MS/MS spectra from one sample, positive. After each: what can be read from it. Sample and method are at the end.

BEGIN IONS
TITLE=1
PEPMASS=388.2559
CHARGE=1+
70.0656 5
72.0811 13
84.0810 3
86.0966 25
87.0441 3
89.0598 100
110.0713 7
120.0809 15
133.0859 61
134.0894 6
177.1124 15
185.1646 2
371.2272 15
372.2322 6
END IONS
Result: Composition C16H38NO9+; not identified further. Likely class: Organooxygen compounds. Confidence 0.99. It comes off at 2.1 min.
Fragment ions: m/z 89.0598 C4H9O2+; m/z 133.0859 C6H13O3+; m/z 177.1124 C8H17O4+; m/z 371.2272 C16H35O9+ loss of NH3

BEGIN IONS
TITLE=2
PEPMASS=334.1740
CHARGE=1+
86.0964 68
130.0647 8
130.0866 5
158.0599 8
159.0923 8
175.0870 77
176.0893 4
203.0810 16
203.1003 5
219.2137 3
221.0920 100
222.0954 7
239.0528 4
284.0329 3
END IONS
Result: Likely formula C17H23N3O4 ([M+H]+, ion C17H24N3O4+). Likely class: Carboxylic acids and derivatives. Confidence 0.97. It comes off at 1.1 min.
Fragment ions: m/z 86.0964 C5H12N+; m/z 130.0647 C9H8N+; m/z 130.0866 C6H12NO2+; m/z 158.0599 C10H8NO+ loss of C7H16N2O3; m/z 159.0923 C10H11N2+ loss of C7H13NO4; m/z 175.0870 C10H11N2O+ loss of C7H13NO3; m/z 203.0810 C11H11N2O2+ loss of C6H13NO2; m/z 221.0920 C11H13N2O3+ loss of C6H11NO
Candidates for C17H23N3O4 [M+H]+, with the chance of each: CC(C)CC(N)C(=O)NC(CC1C(=O)Nc2ccccc21)C(=O)O (in silico): 11%; none of these: 89%

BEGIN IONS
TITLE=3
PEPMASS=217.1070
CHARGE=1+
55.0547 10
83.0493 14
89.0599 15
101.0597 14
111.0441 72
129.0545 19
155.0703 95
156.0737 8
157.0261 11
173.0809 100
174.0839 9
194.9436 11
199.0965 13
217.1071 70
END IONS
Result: Composition C10H17O5+; not identified further. Confidence 0.99. It comes off at 2.3 min.
Fragment ions: m/z 55.0547 C4H7+ loss of C6H10O5; m/z 83.0493 C5H7O+ loss of C5H10O4; m/z 89.0599 C4H9O2+ loss of C6H8O3; m/z 101.0597 C5H9O2+ loss of C5H8O3; m/z 111.0441 C6H7O2+ loss of C4H10O3; m/z 129.0545 C6H9O3+ loss of C4H8O2; m/z 155.0703 C8H11O3+ loss of C2H6O2; m/z 173.0809 C8H13O4+ loss of C2H4O; m/z 199.0965 C10H15O4+ loss of H2O; m/z 217.1071 C10H17O5+ precursor

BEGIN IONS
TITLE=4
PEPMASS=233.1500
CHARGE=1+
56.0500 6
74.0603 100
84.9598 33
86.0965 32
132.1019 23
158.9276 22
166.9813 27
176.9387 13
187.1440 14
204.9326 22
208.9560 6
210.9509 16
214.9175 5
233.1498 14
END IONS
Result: Likely formula C10H20N2O4 ([M+H]+, ion C10H21N2O4+). Likely class: Carboxylic acids and derivatives. Confidence 0.97. It comes off at 0.7 min.
Fragment ions: m/z 56.0500 C3H6N+ loss of C7H15NO4; m/z 74.0603 C3H8NO+ loss of C7H13NO3; m/z 86.0965 C5H12N+ loss of C5H9NO4; m/z 132.1019 C6H14NO2+ loss of C4H7NO2; m/z 187.1440 C9H19N2O2+ loss of CH2O2; m/z 233.1498 C10H21N2O4+ precursor
Candidates for C10H20N2O4 [M+H]+, with the chance of each: Threonylleucine, CC(C)CC(NC(=O)C(N)C(C)O)C(=O)O: 17%; Thr-Ile, CCC(C)C(NC(=O)C(N)C(C)O)C(=O)O: 8%; none of these: 75%

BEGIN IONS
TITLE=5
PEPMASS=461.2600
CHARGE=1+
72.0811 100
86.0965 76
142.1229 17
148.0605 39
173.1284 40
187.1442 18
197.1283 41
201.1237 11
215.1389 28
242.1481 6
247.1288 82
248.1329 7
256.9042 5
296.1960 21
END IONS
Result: Likely formula C20H36N4O8 ([M+H]+, ion C20H37N4O8+). Likely class: Polypeptides. Confidence 0.99. It comes off at 1.6 min.
Fragment ions: m/z 72.0811 C4H10N+; m/z 86.0965 C5H12N+; m/z 142.1229 C8H16NO+; m/z 148.0605 C5H10NO4+; m/z 173.1284 C8H17N2O2+; m/z 187.1442 C9H19N2O2+; m/z 197.1283 C10H17N2O2+; m/z 201.1237 C9H17N2O3+; m/z 215.1389 C10H19N2O3+; m/z 247.1288 C10H19N2O5+; m/z 296.1960 C15H26N3O3+ loss of C5H11NO5
Candidates for C20H36N4O8 [M+H]+, with the chance of each: CC(C)CC(N)C(=O)NC(C(=O)NC(C(=O)NC(CCC(=O)O)C(=O)O)C(C)C)C(C)O (in silico): 7%; CCC(C)C(N)C(=O)NC(C(=O)NC(C(=O)NC(CCC(=O)O)C(=O)O)C(C)C)C(C)O (in silico): 4%; none of these: 89%

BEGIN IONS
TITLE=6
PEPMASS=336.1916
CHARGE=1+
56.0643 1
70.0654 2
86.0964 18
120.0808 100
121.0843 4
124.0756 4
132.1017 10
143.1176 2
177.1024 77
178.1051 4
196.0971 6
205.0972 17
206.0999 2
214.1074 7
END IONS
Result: Likely formula C17H25N3O4 ([M+H]+, ion C17H26N3O4+). Confidence 1.00. It comes off at 2.5 min.
Fragment ions: m/z 86.0964 C5H12N+; m/z 120.0808 C8H10N+; m/z 132.1017 C6H14NO2+; m/z 177.1024 C10H13N2O+ loss of C7H13NO3; m/z 196.0971 C10H14NO3+ loss of C7H12N2O; m/z 205.0972 C11H13N2O2+ loss of C6H13NO2; m/z 214.1074 C10H16NO4+ loss of C7H10N2
Candidates for C17H25N3O4 [M+H]+, with the chance of each: Gly-Phe-Ile, CCC(C)C(NC(=O)C(Cc1ccccc1)NC(=O)CN)C(=O)O: 14%; Gly-Phe-Leu, CC(C)CC(NC(=O)C(Cc1ccccc1)NC(=O)CN)C(=O)O: 13%; Phe-Gly-Leu, CC(C)CC(NC(=O)CNC(=O)C(N)Cc1ccccc1)C(=O)O: 4%; Phe-Gly-Ile, CCC(C)C(NC(=O)CNC(=O)C(N)Cc1ccccc1)C(=O)O: 3%; none of these: 66%

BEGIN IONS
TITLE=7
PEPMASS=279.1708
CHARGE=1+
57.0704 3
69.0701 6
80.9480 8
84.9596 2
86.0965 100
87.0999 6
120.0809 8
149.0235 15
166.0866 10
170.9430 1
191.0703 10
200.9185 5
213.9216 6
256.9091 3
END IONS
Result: Likely formula C15H22N2O3 ([M+H]+, ion C15H23N2O3+). Confidence 0.97. It comes off at 2.1 min.
Fragment ions: m/z 69.0701 C5H9+; m/z 86.0965 C5H12N+ loss of C10H11NO3; m/z 120.0809 C8H10N+ loss of C7H13NO3; m/z 149.0235 C8H5O3+ loss of C7H18N2; m/z 166.0866 C9H12NO2+ loss of C6H11NO; m/z 191.0703 C11H11O3+ loss of C4H12N2
Candidates for C15H22N2O3 [M+H]+, with the chance of each: H-Ile-Phe, CCC(C)C(N)C(=O)NC(Cc1ccccc1)C(=O)O: 17%; H-Leu-Phe-OH, CC(C)CC(N)C(=O)NC(Cc1ccccc1)C(=O)O: 6%; none of these: 77%

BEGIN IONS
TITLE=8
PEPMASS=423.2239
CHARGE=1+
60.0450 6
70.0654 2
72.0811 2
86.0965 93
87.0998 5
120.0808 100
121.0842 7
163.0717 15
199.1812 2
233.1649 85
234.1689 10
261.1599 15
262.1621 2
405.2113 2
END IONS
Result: Likely formula C20H30N4O6 ([M+H]+, ion C20H31N4O6+). Likely class: Polypeptides. Confidence 1.00. It comes off at 1.6 min.
Fragment ions: m/z 60.0450 C2H6NO+; m/z 86.0965 C5H12N+; m/z 120.0808 C8H10N+; m/z 163.0717 C5H11N2O4+; m/z 233.1649 C14H21N2O+ loss of C6H10N2O5; m/z 261.1599 C15H21N2O2+ loss of C5H10N2O4
Candidates for C20H30N4O6 [M+H]+, with the chance of each: CCC(C)C(NC(=O)C(N)Cc1ccccc1)C(=O)NC(CO)C(=O)NCC(=O)O (in silico): 18%; none of these: 82%

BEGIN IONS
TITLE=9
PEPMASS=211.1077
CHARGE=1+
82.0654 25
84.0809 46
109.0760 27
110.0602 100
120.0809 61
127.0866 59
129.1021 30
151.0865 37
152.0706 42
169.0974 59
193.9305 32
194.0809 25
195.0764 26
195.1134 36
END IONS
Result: Likely formula C10H14N2O3 ([M+H]+, ion C10H15N2O3+). Confidence 0.73. It comes off at 0.4 min.
Fragment ions: m/z 82.0654 C5H8N+ loss of C5H7NO3; m/z 84.0809 C5H10N+ loss of C5H5NO3; m/z 109.0760 C6H9N2+ loss of C4H6O3; m/z 110.0602 C6H8NO+ loss of C4H7NO2; m/z 120.0809 C8H10N+ loss of C2H5NO3; m/z 127.0866 C6H11N2O+ loss of C4H4O2; m/z 129.1021 C6H13N2O+ loss of C4H2O2; m/z 151.0865 C8H11N2O+ loss of C2H4O2; m/z 152.0706 C8H10NO2+ loss of C2H5NO; m/z 169.0974 C8H13N2O2+ loss of C2H2O; m/z 194.0809 C10H12NO3+ loss of NH3; m/z 195.0764 C9H11N2O3+ loss of CH4

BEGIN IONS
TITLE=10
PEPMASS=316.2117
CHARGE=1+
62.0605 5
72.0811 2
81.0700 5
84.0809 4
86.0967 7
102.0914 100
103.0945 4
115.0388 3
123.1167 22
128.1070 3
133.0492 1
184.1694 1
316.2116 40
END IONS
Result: Likely formula C16H29NO5 ([M+H]+, ion C16H30NO5+). Likely class: Fatty Acyls. Confidence 0.91. It comes off at 1.7 min.
Fragment ions: m/z 62.0605 C2H8NO+; m/z 81.0700 C6H9+; m/z 86.0967 C5H12N+; m/z 102.0914 C5H12NO+; m/z 123.1167 C9H15+ loss of C7H15NO5; m/z 316.2116 C16H30NO5+ precursor
Candidates for C16H29NO5 [M+H]+, with the chance of each: COC(=O)CCC(=O)OCCN1C(C)(C)CC(O)CC1(C)C: 11%; CC1(C)CC(OC(=O)CCCC(=O)O)CC(C)(C)N1CCO (in silico): 3%; COC(=O)CCC(=O)OC1CC(C)(C)N(CCO)C(C)(C)C1 (in silico): 3%; none of these: 83%

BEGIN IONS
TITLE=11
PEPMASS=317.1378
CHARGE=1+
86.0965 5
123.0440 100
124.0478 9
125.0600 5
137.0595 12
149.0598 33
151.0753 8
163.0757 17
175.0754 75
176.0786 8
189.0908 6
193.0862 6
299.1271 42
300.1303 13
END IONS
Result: Composition C18H21O5+; not identified further. Confidence 1.00. It comes off at 2.1 min.
Fragment ions: m/z 123.0440 C7H7O2+ loss of C11H14O3; m/z 125.0600 C7H9O2+ loss of C11H12O3; m/z 137.0595 C8H9O2+ loss of C10H12O3; m/z 149.0598 C9H9O2+ loss of C9H12O3; m/z 151.0753 C9H11O2+ loss of C9H10O3; m/z 163.0757 C10H11O2+ loss of C8H10O3; m/z 175.0754 C11H11O2+ loss of C7H10O3; m/z 189.0908 C12H13O2+ loss of C6H8O3; m/z 193.0862 C11H13O3+ loss of C7H8O2; m/z 299.1271 C18H19O4+ loss of H2O

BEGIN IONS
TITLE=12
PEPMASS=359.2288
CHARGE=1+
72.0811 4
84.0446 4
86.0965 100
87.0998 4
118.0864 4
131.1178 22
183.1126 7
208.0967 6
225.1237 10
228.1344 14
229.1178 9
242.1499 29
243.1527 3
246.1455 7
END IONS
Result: Likely formula C16H30N4O5 ([M+H]+, ion C16H31N4O5+). Likely class: Carboxylic acids and derivatives. Confidence 0.99. It comes off at 1.8 min.
Fragment ions: m/z 86.0965 C5H12N+; m/z 131.1178 C6H15N2O+; m/z 183.1126 C9H15N2O2+ loss of C7H16N2O3; m/z 225.1237 C11H17N2O3+ loss of C5H14N2O2; m/z 228.1344 C10H18N3O3+ loss of C6H13NO2; m/z 229.1178 C10H17N2O4+ loss of C6H14N2O; m/z 242.1499 C11H20N3O3+ loss of C5H11NO2; m/z 246.1455 C10H20N3O4+ loss of C6H11NO
Candidates for C16H30N4O5 [M+H]+, with the chance of each: Ile-Gln-Val, CCC(C)C(N)C(=O)NC(CCC(N)=O)C(=O)NC(C(=O)O)C(C)C: 19%; Leu-Gln-Val, CC(C)CC(N)C(=O)NC(CCC(N)=O)C(=O)NC(C(=O)O)C(C)C: 11%; none of these: 70%

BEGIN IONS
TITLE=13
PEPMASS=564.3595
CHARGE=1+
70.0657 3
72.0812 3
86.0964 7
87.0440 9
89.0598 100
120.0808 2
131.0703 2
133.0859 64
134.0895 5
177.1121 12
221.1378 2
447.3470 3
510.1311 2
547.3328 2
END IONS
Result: Composition C24H54NO13+; not identified further. Likely class: Organooxygen compounds. Confidence 1.00. It comes off at 2.4 min.
Fragment ions: m/z 87.0440 C4H7O2+; m/z 89.0598 C4H9O2+; m/z 133.0859 C6H13O3+; m/z 177.1121 C8H17O4+

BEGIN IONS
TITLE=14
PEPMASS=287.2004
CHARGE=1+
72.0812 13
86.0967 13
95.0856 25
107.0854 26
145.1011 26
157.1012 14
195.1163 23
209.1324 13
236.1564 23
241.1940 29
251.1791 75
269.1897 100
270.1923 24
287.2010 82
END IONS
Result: Precursor ion composition C19H27O2+; no structure assigned. It comes off at 2.1 min.
Fragment ions: m/z 95.0856 C7H11+ loss of C12H16O2; m/z 107.0854 C8H11+ loss of C11H16O2; m/z 145.1011 C11H13+ loss of C8H14O2; m/z 157.1012 C12H13+ loss of C7H14O2; m/z 209.1324 C16H17+ loss of C3H10O2; m/z 236.1564 C18H20+•; m/z 241.1940 C18H25+ loss of CH2O2; m/z 251.1791 C19H23+ loss of 2 H2O; m/z 269.1897 C19H25O+ loss of H2O; m/z 287.2010 C19H27O2+ precursor

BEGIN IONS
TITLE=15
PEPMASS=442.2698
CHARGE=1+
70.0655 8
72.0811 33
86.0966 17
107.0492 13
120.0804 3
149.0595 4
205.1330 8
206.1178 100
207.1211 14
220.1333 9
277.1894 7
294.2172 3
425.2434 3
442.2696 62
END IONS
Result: Likely formula C25H35N3O4 ([M+H]+, ion C25H36N3O4+). Likely class: Phenols. Confidence 0.94. It comes off at 2.3 min.
Fragment ions: m/z 70.0655 C4H8N+; m/z 72.0811 C4H10N+; m/z 86.0966 C5H12N+; m/z 107.0492 C7H7O+; m/z 149.0595 C9H9O2+; m/z 205.1330 C12H17N2O+; m/z 206.1178 C12H16NO2+; m/z 220.1333 C13H18NO2+; m/z 277.1894 C16H25N2O2+ loss of C9H11NO2; m/z 442.2696 C25H36N3O4+ precursor
Candidates for C25H35N3O4 [M+H]+, with the chance of each: NCCCCN(CCCNC(=O)CCc1ccc(O)cc1)C(=O)CCc1ccc(O)cc1 (in silico): 17%; O=C(CCc1ccc(O)cc1)NCCCCNCCCNC(=O)CCc1ccc(O)cc1 (in silico): 3%; none of these: 80%

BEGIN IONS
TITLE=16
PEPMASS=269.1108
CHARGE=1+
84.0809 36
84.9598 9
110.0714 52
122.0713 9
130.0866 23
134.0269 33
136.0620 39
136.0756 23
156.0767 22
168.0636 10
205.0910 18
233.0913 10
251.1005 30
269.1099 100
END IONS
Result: Likely formula C10H18N2O5 ([M+Na]+, ion C10H18N2NaO5+). Likely class: Carboxylic acids and derivatives. Another ion of the same compound would help confirm this. Confidence 0.93. It comes off at 0.3 min.
Fragment ions: m/z 84.0809 C5H10N+ loss of C5H8NNaO5; m/z 130.0866 C6H12NO2+ loss of C4H6NNaO3; m/z 136.0756 C8H10NO+ loss of C2H8NNaO4; m/z 168.0636 C6H11NNaO3+ loss of C4H7NO2; m/z 251.1005 C10H16N2NaO4+ loss of H2O; m/z 269.1099 C10H18N2NaO5+ precursor

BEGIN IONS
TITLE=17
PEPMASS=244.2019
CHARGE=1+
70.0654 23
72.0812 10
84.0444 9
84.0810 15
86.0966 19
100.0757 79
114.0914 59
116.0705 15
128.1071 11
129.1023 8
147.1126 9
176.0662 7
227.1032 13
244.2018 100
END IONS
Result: Composition C12H26N3O2+; not identified further. Confidence 0.99. It comes off at 0.4 min.
Fragment ions: m/z 70.0654 C4H8N+ loss of C8H18N2O2; m/z 72.0812 C4H10N+ loss of C8H16N2O2; m/z 84.0444 C4H6NO+ loss of C8H20N2O; m/z 84.0810 C5H10N+ loss of C7H16N2O2; m/z 86.0966 C5H12N+ loss of C7H14N2O2; m/z 100.0757 C5H10NO+ loss of C7H16N2O; m/z 114.0914 C6H12NO+ loss of C6H14N2O; m/z 116.0705 C5H10NO2+ loss of C7H16N2; m/z 128.1071 C7H14NO+ loss of C5H12N2O; m/z 129.1023 C6H13N2O+ loss of C6H13NO; m/z 147.1126 C6H15N2O2+ loss of C6H11N; m/z 244.2018 C12H26N3O2+ precursor

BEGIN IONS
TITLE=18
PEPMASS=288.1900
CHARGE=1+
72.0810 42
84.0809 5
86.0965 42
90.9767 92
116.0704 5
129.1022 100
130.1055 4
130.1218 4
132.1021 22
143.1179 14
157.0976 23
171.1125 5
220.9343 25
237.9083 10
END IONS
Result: Likely formula C13H25N3O4 ([M+H]+, ion C13H26N3O4+). Confidence 0.98. It comes off at 1.8 min.
Fragment ions: m/z 72.0810 C4H10N+; m/z 84.0809 C5H10N+; m/z 86.0965 C5H12N+; m/z 116.0704 C5H10NO2+ loss of C8H16N2O2; m/z 129.1022 C6H13N2O+ loss of C7H13NO3; m/z 132.1021 C6H14NO2+ loss of C7H12N2O2; m/z 143.1179 C7H15N2O+ loss of C6H11NO3; m/z 157.0976 C7H13N2O2+ loss of C6H13NO2; m/z 171.1125 C8H15N2O2+ loss of C5H11NO2

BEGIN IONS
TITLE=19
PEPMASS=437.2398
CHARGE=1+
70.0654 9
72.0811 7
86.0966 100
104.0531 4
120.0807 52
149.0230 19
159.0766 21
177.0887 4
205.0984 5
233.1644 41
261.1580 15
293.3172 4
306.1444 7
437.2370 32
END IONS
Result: Likely formula C21H32N4O6 ([M+H]+, ion C21H33N4O6+). Confidence 0.97. It comes off at 2.1 min.
Fragment ions: m/z 70.0654 C4H8N+; m/z 72.0811 C4H10N+; m/z 86.0966 C5H12N+; m/z 120.0807 C8H10N+; m/z 149.0230 C8H5O3+; m/z 159.0766 C6H11N2O3+; m/z 205.0984 C11H13N2O2+; m/z 233.1644 C14H21N2O+; m/z 306.1444 C15H20N3O4+ loss of C6H13NO2; m/z 437.2370 C21H33N4O6+ precursor
Candidates for C21H32N4O6 [M+H]+, with the chance of each: CC(C)CC(NC(=O)C(N)Cc1ccccc1)C(=O)NC(C)C(=O)NC(CO)C(=O)O (in silico): 13%; CCC(C)C(NC(=O)C(N)Cc1ccccc1)C(=O)NC(C)C(=O)NC(CO)C(=O)O (in silico): 4%; none of these: 83%

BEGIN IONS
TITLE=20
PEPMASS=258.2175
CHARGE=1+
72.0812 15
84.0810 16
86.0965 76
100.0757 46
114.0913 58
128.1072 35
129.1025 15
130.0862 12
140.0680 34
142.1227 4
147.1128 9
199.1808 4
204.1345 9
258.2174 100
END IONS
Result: Likely formula C13H27N3O2 ([M+H]+, ion C13H28N3O2+). Confidence 0.97. It comes off at 0.5 min.
Fragment ions: m/z 72.0812 C4H10N+ loss of C9H18N2O2; m/z 84.0810 C5H10N+ loss of C8H18N2O2; m/z 86.0965 C5H12N+ loss of C8H16N2O2; m/z 100.0757 C5H10NO+ loss of C8H18N2O; m/z 114.0913 C6H12NO+ loss of C7H16N2O; m/z 128.1072 C7H14NO+ loss of C6H14N2O; m/z 129.1025 C6H13N2O+ loss of C7H15NO; m/z 130.0862 C6H12NO2+ loss of C7H16N2; m/z 142.1227 C8H16NO+ loss of C5H12N2O; m/z 147.1128 C6H15N2O2+ loss of C7H13N; m/z 199.1808 C11H23N2O+ loss of C2H5NO; m/z 258.2174 C13H28N3O2+ precursor
Candidates for C13H27N3O2 [M+H]+, with the chance of each: CCCC(=O)NCCCCNCCCNC(C)=O (in silico): 7%; CC(=O)NCCCCCNCCCCNC(C)=O (in silico): 6%; CC(=O)NCCCCCNC(=O)CCCCCN (in silico): 3%; none of these: 84%

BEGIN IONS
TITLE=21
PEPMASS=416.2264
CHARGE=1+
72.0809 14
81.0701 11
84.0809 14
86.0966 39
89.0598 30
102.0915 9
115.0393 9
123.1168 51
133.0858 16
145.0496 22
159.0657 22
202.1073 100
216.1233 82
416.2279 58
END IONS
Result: Likely formula C20H33NO8 ([M+H]+, ion C20H34NO8+). Confidence 0.93. It comes off at 2.2 min.
Fragment ions: m/z 72.0809 C4H10N+; m/z 81.0701 C6H9+; m/z 84.0809 C5H10N+; m/z 86.0966 C5H12N+; m/z 89.0598 C4H9O2+; m/z 102.0915 C5H12NO+; m/z 115.0393 C5H7O3+; m/z 123.1168 C9H15+; m/z 133.0858 C6H13O3+; m/z 145.0496 C6H9O4+; m/z 159.0657 C7H11O4+; m/z 202.1073 C9H16NO4+; m/z 216.1233 C10H18NO4+; m/z 416.2279 C20H34NO8+ precursor

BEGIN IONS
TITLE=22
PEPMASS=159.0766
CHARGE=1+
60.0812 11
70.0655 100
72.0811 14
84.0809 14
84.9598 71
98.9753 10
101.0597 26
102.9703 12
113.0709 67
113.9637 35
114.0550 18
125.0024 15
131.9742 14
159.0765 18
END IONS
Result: Likely formula C6H10N2O3 ([M+H]+, ion C6H11N2O3+). Confidence 0.94. It comes off at 0.3 min.
Fragment ions: m/z 60.0812 C3H10N+ loss of C3HNO3; m/z 70.0655 C4H8N+ loss of C2H3NO3; m/z 72.0811 C4H10N+ loss of C2HNO3; m/z 84.0809 C5H10N+ loss of CHNO3; m/z 101.0597 C5H9O2+ loss of CH2N2O; m/z 113.0709 C5H9N2O+ loss of CH2O2; m/z 114.0550 C5H8NO2+ loss of CH3NO; m/z 159.0765 C6H11N2O3+ precursor

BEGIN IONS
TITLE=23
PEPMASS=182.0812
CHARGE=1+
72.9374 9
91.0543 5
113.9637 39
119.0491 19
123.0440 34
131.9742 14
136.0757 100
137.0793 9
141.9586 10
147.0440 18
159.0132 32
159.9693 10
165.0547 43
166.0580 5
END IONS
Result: C9H11NO3, seen as [M+H]+; assigned to Tyrosine, NC(Cc1ccc(O)cc1)C(=O)O. Likely class: Carboxylic acids and derivatives. Confidence 0.92. It comes off at 0.3 min.
Fragment ions: m/z 91.0543 C7H7+ benzyl/tropylium; m/z 119.0491 C8H7O+ loss of CH5NO2; m/z 123.0440 C7H7O2+ loss of C2H5NO; m/z 136.0757 C8H10NO+ tyrosine immonium; m/z 147.0440 C9H7O2+ loss of H2O + NH3; m/z 165.0547 C9H9O3+ loss of NH3
Candidates for C9H11NO3 [M+H]+, with the chance of each: Tyrosine, NC(Cc1ccc(O)cc1)C(=O)O: 92%; none of these: 8%

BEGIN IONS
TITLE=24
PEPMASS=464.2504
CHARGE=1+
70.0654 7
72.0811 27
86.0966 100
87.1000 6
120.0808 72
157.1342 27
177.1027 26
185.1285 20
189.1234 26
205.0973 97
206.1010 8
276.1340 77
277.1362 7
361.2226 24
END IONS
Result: Likely formula C22H33N5O6 ([M+H]+, ion C22H34N5O6+). Likely class: Polypeptides. Confidence 0.95. It comes off at 2.1 min.
Fragment ions: m/z 70.0654 C4H8N+; m/z 72.0811 C4H10N+; m/z 86.0966 C5H12N+; m/z 120.0808 C8H10N+; m/z 157.1342 C8H17N2O+; m/z 177.1027 C10H13N2O+; m/z 185.1285 C9H17N2O2+; m/z 189.1234 C8H17N2O3+; m/z 205.0973 C11H13N2O2+; m/z 276.1340 C14H18N3O3+ loss of C8H16N2O3; m/z 361.2226 C19H29N4O3+ loss of C3H5NO3
Candidates for C22H33N5O6 [M+H]+, with the chance of each: CCC(C)C(NC(=O)C(C)NC(=O)CNC(=O)C(N)Cc1ccccc1)C(=O)NCC(=O)O (in silico): 16%; none of these: 84%

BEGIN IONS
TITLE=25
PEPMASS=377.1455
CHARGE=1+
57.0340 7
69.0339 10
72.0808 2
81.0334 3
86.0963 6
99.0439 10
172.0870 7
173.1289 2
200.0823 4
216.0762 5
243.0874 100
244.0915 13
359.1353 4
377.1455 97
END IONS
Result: Neutral formula C17H20N4O6 ([M+H]+); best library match Riboflavin, SMILES Cc1cc2nc3c(O)nc(=O)nc-3n(CC(O)C(O)C(O)CO)c2cc1C. (Organoheterocyclic compounds / Pteridines and derivatives). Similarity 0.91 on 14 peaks. It comes off at 2.0 min.
Fragment ions: m/z 57.0340 C3H5O+; m/z 69.0339 C4H5O+; m/z 81.0334 C5H5O+; m/z 99.0439 C5H7O2+; m/z 172.0870 C10H10N3+; m/z 200.0823 C11H10N3O+ loss of C6H11NO5; m/z 216.0762 C11H10N3O2+ loss of C6H11NO4; m/z 359.1353 C17H19N4O5+ loss of H2O; m/z 377.1455 C17H21N4O6+ precursor

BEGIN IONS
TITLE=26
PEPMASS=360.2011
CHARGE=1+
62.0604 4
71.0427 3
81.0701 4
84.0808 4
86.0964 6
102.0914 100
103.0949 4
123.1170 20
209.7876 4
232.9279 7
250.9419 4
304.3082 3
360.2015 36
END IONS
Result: Likely formula C17H29NO7 ([M+H]+, ion C17H30NO7+). Confidence 0.90. It comes off at 1.3 min.
Fragment ions: m/z 62.0604 C2H8NO+; m/z 84.0808 C5H10N+; m/z 86.0964 C5H12N+; m/z 102.0914 C5H12NO+; m/z 123.1170 C9H15+; m/z 360.2015 C17H30NO7+ precursor
Candidates for C17H29NO7 [M+H]+, with the chance of each: CC1(C)CC(OC(=O)CC(CC(=O)O)C(=O)O)CC(C)(C)N1CCO (in silico): 13%; none of these: 87%

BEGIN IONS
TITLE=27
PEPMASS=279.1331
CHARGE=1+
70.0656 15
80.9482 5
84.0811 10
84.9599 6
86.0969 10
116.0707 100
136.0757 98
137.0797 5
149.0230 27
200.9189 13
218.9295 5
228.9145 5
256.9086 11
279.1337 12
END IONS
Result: Likely formula C14H18N2O4 ([M+H]+, ion C14H19N2O4+). Confidence 0.98. It comes off at 0.6 min.
Fragment ions: m/z 70.0656 C4H8N+; m/z 84.0811 C5H10N+ loss of C9H9NO4; m/z 86.0969 C5H12N+ loss of C9H7NO4; m/z 116.0707 C5H10NO2+ loss of C9H9NO2; m/z 136.0757 C8H10NO+ loss of C6H9NO3; m/z 149.0230 C8H5O3+ loss of C6H14N2O; m/z 279.1337 C14H19N2O4+ precursor
Candidates for C14H18N2O4 [M+H]+, with the chance of each: tyrosyl-proline, NC(Cc1ccc(O)cc1)C(=O)N1CCCC1C(=O)O: 30%; none of these: 70%

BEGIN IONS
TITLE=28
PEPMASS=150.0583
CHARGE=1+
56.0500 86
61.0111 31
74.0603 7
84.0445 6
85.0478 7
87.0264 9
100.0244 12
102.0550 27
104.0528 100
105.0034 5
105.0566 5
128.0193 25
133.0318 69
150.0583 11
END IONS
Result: [M+H]+ of Methionine (C5H11NO2S); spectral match. C(=O)(O)C(N)CCSC. (Organic acids and derivatives > Carboxylic acids and derivatives). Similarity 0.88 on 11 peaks. It comes off at 0.3 min.
Fragment ions: m/z 56.0500 C3H6N+ loss of C2H6O2S; m/z 61.0111 C2H5S+ loss of C3H7NO2; m/z 74.0603 C3H8NO+ loss of C2H4OS; m/z 84.0445 C4H6NO+ loss of CH6OS; m/z 87.0264 C4H7S+ loss of CH5NO2; m/z 102.0550 C4H8NO2+ loss of CH4S; m/z 104.0528 C4H10NS+ loss of CH2O2; m/z 133.0318 C5H9O2S+ loss of NH3; m/z 150.0583 C5H12NO2S+ precursor

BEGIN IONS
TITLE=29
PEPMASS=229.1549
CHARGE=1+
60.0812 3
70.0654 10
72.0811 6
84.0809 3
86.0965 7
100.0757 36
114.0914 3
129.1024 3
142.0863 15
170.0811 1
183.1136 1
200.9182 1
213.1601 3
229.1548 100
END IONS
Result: Composition C11H21N2O3+; not identified further. Confidence 1.00. It comes off at 0.4 min.
Fragment ions: m/z 60.0812 C3H10N+ loss of C8H11NO3; m/z 70.0654 C4H8N+ loss of C7H13NO3; m/z 72.0811 C4H10N+ loss of C7H11NO3; m/z 84.0809 C5H10N+ loss of C6H11NO3; m/z 86.0965 C5H12N+ loss of C6H9NO3; m/z 100.0757 C5H10NO+ loss of C6H11NO2; m/z 114.0914 C6H12NO+ loss of C5H9NO2; m/z 129.1024 C6H13N2O+ loss of C5H8O2; m/z 142.0863 C7H12NO2+ loss of C4H9NO; m/z 170.0811 C8H12NO3+ loss of C3H9N; m/z 229.1548 C11H21N2O3+ precursor

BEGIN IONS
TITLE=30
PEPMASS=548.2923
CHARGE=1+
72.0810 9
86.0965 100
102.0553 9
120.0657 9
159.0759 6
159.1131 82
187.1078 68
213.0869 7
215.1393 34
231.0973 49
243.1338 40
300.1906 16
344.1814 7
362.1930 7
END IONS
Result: Likely formula C23H41N5O10 ([M+H]+, ion C23H42N5O10+). Likely class: Carboxylic acids and derivatives. Confidence 0.92. It comes off at 1.9 min.
Fragment ions: m/z 72.0810 C4H10N+; m/z 86.0965 C5H12N+; m/z 102.0553 C4H8NO2+; m/z 120.0657 C4H10NO3+; m/z 159.0759 C6H11N2O3+; m/z 159.1131 C7H15N2O2+; m/z 187.1078 C8H15N2O3+; m/z 213.0869 C9H13N2O4+; m/z 215.1393 C10H19N2O3+; m/z 231.0973 C9H15N2O5+; m/z 243.1338 C11H19N2O4+; m/z 300.1906 C14H26N3O4+; m/z 344.1814 C15H26N3O6+; m/z 362.1930 C15H28N3O7+ loss of C8H14N2O3
Candidates for C23H41N5O10 [M+H]+, with the chance of each: CC(C)CC(NC(=O)C(NC(=O)C(N)CO)C(C)C)C(=O)NC(CCC(=O)O)C(=O)NC(C(=O)O)C(C)O (in silico): 14%; none of these: 86%

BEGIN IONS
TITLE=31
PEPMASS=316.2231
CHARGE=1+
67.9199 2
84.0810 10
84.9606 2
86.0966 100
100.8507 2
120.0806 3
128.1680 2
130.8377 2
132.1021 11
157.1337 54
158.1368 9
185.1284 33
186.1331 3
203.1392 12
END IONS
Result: Likely formula C15H29N3O4 ([M+H]+, ion C15H30N3O4+). Confidence 0.98. It comes off at 2.3 min.
Fragment ions: m/z 84.0810 C5H10N+; m/z 86.0966 C5H12N+; m/z 132.1021 C6H14NO2+ loss of C9H16N2O2; m/z 157.1337 C8H17N2O+ loss of C7H13NO3; m/z 185.1284 C9H17N2O2+ loss of C6H13NO2; m/z 203.1392 C9H19N2O3+ loss of C6H11NO
Candidates for C15H29N3O4 [M+H]+, with the chance of each: Ala-Ile-Ile, CCC(C)C(NC(=O)C(NC(=O)C(C)N)C(C)CC)C(=O)O: 8%; Ala-Ile-Leu, CCC(C)C(NC(=O)C(C)N)C(=O)NC(CC(C)C)C(=O)O: 6%; Ala-Leu-Ile, CCC(C)C(NC(=O)C(CC(C)C)NC(=O)C(C)N)C(=O)O: 5%; Ala-Leu-Leu, CC(C)CC(NC(=O)C(CC(C)C)NC(=O)C(C)N)C(=O)O: 3%; none of these: 78%

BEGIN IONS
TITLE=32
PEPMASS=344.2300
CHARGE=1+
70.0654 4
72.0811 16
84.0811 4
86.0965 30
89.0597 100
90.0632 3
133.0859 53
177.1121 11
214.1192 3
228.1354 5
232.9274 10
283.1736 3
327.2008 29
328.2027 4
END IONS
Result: Composition C14H34NO8+; not identified further. Likely class: Organooxygen compounds. Confidence 1.00. It comes off at 1.8 min.
Fragment ions: m/z 89.0597 C4H9O2+; m/z 133.0859 C6H13O3+; m/z 177.1121 C8H17O4+ loss of C6H17NO4; m/z 327.2008 C14H31O8+ loss of NH3

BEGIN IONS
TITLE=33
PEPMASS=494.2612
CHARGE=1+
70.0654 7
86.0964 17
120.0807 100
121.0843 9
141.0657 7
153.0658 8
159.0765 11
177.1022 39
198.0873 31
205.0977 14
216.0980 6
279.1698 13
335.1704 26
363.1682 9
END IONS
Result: Likely formula C23H35N5O7 ([M+H]+, ion C23H36N5O7+). Likely class: Polypeptides. Confidence 0.98. It comes off at 2.5 min.
Fragment ions: m/z 70.0654 C4H8N+; m/z 86.0964 C5H12N+; m/z 120.0807 C8H10N+; m/z 141.0657 C6H9N2O2+; m/z 153.0658 C7H9N2O2+; m/z 159.0765 C6H11N2O3+; m/z 177.1022 C10H13N2O+; m/z 198.0873 C8H12N3O3+; m/z 205.0977 C11H13N2O2+; m/z 216.0980 C8H14N3O4+; m/z 279.1698 C15H23N2O3+; m/z 335.1704 C16H23N4O4+ loss of C7H13NO3

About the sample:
Source: Mus musculus
Instrument: Q Exactive
Preparation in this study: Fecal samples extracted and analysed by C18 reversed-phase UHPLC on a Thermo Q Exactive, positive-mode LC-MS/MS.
This injection: material: feces; latitude and longitude as deposited: 42.06 N, 87.67 W; medium: high-fat diet; time: before sleep disruption; strain: C57BL/6N; method: C18 RP UHPLC, Q Exactive, positive mode; treatment: control (no sleep disruption)
Data set: ONR MouseStudy
Tags: Sleep Disruption
